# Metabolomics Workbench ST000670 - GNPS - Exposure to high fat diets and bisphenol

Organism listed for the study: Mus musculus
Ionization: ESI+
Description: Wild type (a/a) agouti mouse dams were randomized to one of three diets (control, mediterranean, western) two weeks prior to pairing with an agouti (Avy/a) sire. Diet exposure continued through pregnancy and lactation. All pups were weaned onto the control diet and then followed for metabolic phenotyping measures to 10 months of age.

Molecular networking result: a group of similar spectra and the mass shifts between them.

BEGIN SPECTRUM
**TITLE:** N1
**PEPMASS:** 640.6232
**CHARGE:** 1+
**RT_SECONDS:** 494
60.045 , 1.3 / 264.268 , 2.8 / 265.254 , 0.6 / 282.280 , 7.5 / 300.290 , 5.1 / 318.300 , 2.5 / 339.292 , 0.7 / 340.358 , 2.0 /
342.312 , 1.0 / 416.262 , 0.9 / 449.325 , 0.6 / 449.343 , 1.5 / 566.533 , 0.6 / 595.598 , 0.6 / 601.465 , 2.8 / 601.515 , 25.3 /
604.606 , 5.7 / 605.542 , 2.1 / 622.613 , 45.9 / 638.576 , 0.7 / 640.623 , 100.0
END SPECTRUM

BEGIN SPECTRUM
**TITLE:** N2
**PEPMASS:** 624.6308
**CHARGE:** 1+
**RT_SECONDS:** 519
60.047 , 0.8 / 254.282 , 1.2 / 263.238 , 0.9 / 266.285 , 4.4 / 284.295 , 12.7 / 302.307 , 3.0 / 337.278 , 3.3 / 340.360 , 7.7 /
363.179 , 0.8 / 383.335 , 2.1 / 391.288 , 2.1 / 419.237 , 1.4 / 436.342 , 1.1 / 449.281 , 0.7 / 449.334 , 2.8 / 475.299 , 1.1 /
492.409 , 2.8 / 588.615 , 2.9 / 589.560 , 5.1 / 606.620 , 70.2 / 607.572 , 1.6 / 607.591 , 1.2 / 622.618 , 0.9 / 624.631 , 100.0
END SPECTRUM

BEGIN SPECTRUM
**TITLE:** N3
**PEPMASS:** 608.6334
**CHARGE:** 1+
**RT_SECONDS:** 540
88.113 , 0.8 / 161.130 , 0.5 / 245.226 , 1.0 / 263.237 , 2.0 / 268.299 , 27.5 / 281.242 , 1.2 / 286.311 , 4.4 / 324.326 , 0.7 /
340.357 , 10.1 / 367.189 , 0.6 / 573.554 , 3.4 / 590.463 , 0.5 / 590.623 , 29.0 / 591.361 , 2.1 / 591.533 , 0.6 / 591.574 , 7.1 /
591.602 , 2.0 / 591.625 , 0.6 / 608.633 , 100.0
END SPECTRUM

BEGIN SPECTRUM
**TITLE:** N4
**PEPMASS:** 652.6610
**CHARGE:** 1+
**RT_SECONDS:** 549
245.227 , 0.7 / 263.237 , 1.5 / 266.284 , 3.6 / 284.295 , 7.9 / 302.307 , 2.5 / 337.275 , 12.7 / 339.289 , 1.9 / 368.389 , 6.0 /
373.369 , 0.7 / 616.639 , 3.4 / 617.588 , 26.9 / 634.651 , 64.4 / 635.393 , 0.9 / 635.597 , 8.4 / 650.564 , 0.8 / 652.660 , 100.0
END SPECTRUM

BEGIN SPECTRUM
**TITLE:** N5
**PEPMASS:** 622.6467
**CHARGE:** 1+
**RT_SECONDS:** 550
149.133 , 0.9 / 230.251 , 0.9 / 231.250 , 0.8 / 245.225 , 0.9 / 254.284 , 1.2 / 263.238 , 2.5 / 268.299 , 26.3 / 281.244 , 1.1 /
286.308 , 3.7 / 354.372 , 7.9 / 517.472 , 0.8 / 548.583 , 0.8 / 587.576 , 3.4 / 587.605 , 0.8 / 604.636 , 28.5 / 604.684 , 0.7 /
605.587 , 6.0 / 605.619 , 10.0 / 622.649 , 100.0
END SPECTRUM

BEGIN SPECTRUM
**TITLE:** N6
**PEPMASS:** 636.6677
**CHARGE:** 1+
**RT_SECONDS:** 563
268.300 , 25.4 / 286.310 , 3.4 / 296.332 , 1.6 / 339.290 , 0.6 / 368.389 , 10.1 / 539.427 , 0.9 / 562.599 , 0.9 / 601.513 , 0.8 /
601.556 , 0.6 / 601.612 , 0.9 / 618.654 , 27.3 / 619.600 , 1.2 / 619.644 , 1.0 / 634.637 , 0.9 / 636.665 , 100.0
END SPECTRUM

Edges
N4 vs N2: delta m/z 28.030, +C2H4
N2 vs N3: delta m/z 15.997, +O
N1 vs N2: delta m/z 15.992, +O
N5 vs N3: delta m/z 14.013, +CH2
N6 vs N3: delta m/z 28.034, +C2H4

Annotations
N2: Lipid Cer 40:0;O2 (C40H81NO3, [M+H]+), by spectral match. Class: ceramide.
N4: The ion is C42H86NO3+. Likely class: Sphingolipids. (p = 1.00)
N3: The ion is C40H82NO2+. Likely class: Fatty Acyls.
N1: The ion is C40H82NO4+. Likely class: Sphingolipids.
N5: Tentative composition C41H84NO2+. (p = 0.75)
N6: The ion is C42H86NO2+. (p = 1.00)
